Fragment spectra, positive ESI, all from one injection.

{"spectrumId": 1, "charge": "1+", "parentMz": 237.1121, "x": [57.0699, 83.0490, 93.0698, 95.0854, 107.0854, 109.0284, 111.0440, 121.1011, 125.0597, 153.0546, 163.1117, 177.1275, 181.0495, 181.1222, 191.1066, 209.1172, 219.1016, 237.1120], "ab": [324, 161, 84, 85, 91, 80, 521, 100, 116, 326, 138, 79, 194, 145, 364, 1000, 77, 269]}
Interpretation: The ion is C13H17O4+. Confidence 0.99. Observed at 9.8 min.
Fragment ions: 57.0699: C4H9+; 83.0490: C5H7O+; 93.0698: C7H9+; 95.0854: C7H11+; 107.0854: C8H11+; 109.0284: C6H5O2+; 111.0440: C6H7O2+; 121.1011: C9H13+; 125.0597: C7H9O2+; 153.0546: C8H9O3+ (C5H8O lost); 163.1117: C11H15O+ (C2H2O3 lost); 181.0495: C9H9O4+ (C4H8 lost); 181.1222: C11H17O2+ (C2O2 lost); 191.1066: C12H15O2+ (CH2O2 lost); 209.1172: C12H17O3+ (CO lost); 219.1016: C13H15O3+ (H2O lost); 237.1120: C13H17O4+ (precursor)

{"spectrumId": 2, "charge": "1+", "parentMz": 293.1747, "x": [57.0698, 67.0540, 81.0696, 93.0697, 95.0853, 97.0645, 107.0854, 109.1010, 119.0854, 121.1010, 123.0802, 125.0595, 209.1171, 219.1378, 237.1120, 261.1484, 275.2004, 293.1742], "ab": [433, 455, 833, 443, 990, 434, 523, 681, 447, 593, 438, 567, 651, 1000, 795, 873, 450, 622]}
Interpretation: The ion is C17H25O4+. Confidence 0.99. Observed at 9.8 min.
Fragment ions: 57.0698: C4H9+; 67.0540: C5H7+; 81.0696: C6H9+; 93.0697: C7H9+; 95.0853: C7H11+; 97.0645: C6H9O+; 107.0854: C8H11+; 109.1010: C8H13+; 119.0854: C9H11+; 121.1010: C9H13+; 123.0802: C8H11O+; 125.0595: C7H9O2+; 209.1171: C12H17O3+ (C5H8O lost); 219.1378: C14H19O2+ (C3H6O2 lost); 237.1120: C13H17O4+ (C4H8 lost); 261.1484: C16H21O3+ (CH4O lost); 293.1742: C17H25O4+ (precursor)

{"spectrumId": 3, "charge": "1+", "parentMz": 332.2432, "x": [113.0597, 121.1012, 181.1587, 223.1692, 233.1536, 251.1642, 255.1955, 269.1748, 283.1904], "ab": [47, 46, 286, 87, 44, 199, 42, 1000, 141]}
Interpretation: The ion is C17H34NO5+. Confidence 1.00. Observed at 9.8 min.
Fragment ions: 113.0597: C6H9O2+; 121.1012: C9H13+; 181.1587: C12H21O+; 223.1692: C14H23O2+; 233.1536: C15H21O2+ (C2H13NO3 lost); 251.1642: C15H23O3+ (C2H11NO2 lost); 255.1955: C15H27O3+ (C2H7NO2 lost); 269.1748: C15H25O4+ (C2H9NO lost); 283.1904: C16H27O4+ (CH7NO lost)

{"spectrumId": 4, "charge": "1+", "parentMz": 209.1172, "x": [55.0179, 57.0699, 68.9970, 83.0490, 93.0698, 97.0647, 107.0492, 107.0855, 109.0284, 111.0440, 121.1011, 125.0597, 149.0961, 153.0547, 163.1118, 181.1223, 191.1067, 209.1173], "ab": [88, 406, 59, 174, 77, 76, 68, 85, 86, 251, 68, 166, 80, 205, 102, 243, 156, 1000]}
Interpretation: The ion is C12H17O3+. Confidence 1.00. Observed at 9.8 min.
Fragment ions: 55.0179: C3H3O+; 57.0699: C4H9+; 68.9970: C3HO2+; 83.0490: C5H7O+; 93.0698: C7H9+; 97.0647: C6H9O+; 107.0492: C7H7O+; 107.0855: C8H11+; 109.0284: C6H5O2+; 111.0440: C6H7O2+ (C6H10O lost); 121.1011: C9H13+ (C3H4O3 lost); 125.0597: C7H9O2+ (C5H8O lost); 149.0961: C10H13O+ (C2H4O2 lost); 153.0547: C8H9O3+ (C4H8 lost); 163.1118: C11H15O+ (CH2O2 lost); 181.1223: C11H17O2+ (CO lost); 191.1067: C12H15O2+ (H2O lost); 209.1173: C12H17O3+ (precursor)

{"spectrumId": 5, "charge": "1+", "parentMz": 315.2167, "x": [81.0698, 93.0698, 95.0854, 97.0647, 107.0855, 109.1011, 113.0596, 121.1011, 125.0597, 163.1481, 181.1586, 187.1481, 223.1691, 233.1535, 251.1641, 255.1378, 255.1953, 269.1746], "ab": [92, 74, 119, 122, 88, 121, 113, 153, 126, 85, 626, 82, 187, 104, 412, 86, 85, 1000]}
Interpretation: Ion C17H31O5+, likely [M+H]+ of C17H30O5; structure open. Confidence 0.94. Observed at 9.8 min.
Fragment ions: 81.0698: C6H9+; 93.0698: C7H9+; 95.0854: C7H11+; 97.0647: C6H9O+; 107.0855: C8H11+; 109.1011: C8H13+; 113.0596: C6H9O2+; 121.1011: C9H13+; 125.0597: C7H9O2+; 163.1481: C12H19+; 181.1586: C12H21O+; 187.1481: C14H19+; 223.1691: C14H23O2+ (C3H8O3 lost); 233.1535: C15H21O2+ (C2H10O3 lost); 251.1641: C15H23O3+ (C2H8O2 lost); 255.1953: C15H27O3+ (C2H4O2 lost); 269.1746: C15H25O4+ (C2H6O lost)

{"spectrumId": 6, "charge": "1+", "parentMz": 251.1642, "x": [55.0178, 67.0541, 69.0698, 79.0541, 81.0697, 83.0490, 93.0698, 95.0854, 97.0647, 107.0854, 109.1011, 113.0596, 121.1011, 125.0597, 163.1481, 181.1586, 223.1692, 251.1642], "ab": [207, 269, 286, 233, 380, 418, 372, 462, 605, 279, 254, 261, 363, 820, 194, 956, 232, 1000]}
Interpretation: The ion is C15H23O3+. Confidence 1.00. Observed at 9.8 min.
Fragment ions: 55.0178: C3H3O+; 67.0541: C5H7+; 69.0698: C5H9+; 79.0541: C6H7+; 81.0697: C6H9+; 83.0490: C5H7O+; 93.0698: C7H9+; 95.0854: C7H11+; 97.0647: C6H9O+; 107.0854: C8H11+; 109.1011: C8H13+; 113.0596: C6H9O2+; 121.1011: C9H13+; 125.0597: C7H9O2+; 163.1481: C12H19+ (C3H4O3 lost); 181.1586: C12H21O+ (C3H2O2 lost); 223.1692: C14H23O2+ (CO lost); 251.1642: C15H23O3+ (precursor)

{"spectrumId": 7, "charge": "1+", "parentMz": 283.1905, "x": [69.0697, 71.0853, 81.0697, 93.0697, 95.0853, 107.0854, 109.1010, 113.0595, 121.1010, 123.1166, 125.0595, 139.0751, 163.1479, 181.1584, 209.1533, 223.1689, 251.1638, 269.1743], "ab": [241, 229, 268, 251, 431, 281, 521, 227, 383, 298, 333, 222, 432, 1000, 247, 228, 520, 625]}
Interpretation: The ion is C16H27O4+. Confidence 0.97. Observed at 9.8 min.
Fragment ions: 69.0697: C5H9+; 71.0853: C5H11+; 81.0697: C6H9+; 93.0697: C7H9+; 95.0853: C7H11+; 107.0854: C8H11+; 109.1010: C8H13+; 113.0595: C6H9O2+; 121.1010: C9H13+; 123.1166: C9H15+; 125.0595: C7H9O2+; 139.0751: C8H11O2+; 163.1479: C12H19+; 181.1584: C12H21O+; 209.1533: C13H21O2+ (C3H6O2 lost); 223.1689: C14H23O2+ (C2H4O2 lost); 251.1638: C15H23O3+ (CH4O lost); 269.1743: C15H25O4+ (CH2 lost)

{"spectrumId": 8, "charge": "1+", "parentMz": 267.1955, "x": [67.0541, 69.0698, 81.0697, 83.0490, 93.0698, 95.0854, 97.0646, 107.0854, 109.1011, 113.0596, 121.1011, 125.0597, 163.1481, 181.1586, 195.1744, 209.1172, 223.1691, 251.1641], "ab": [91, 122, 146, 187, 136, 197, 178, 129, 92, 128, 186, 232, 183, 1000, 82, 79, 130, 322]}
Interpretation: The ion is C16H27O3+. Confidence 0.95. Observed at 9.8 min.
Fragment ions: 67.0541: C5H7+; 69.0698: C5H9+; 81.0697: C6H9+; 83.0490: C5H7O+; 93.0698: C7H9+; 95.0854: C7H11+; 97.0646: C6H9O+; 107.0854: C8H11+; 109.1011: C8H13+; 113.0596: C6H9O2+; 121.1011: C9H13+; 125.0597: C7H9O2+; 163.1481: C12H19+; 181.1586: C12H21O+ (C4H6O2 lost); 195.1744: C13H23O+ (C3H4O2 lost); 209.1172: C12H17O3+ (C4H10 lost); 223.1691: C14H23O2+ (C2H4O lost); 251.1641: C15H23O3+ (CH4 lost)

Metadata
Acquired on: Orbitrap Fusion Lumos
Preparation in this study: Solid-phase extracted (PPL) marine DOM and algal extracts, reversed-phase LC-MS/MS in positive mode on Orbitrap Fusion Lumos.
Material: marine dissolved organic matter
Method: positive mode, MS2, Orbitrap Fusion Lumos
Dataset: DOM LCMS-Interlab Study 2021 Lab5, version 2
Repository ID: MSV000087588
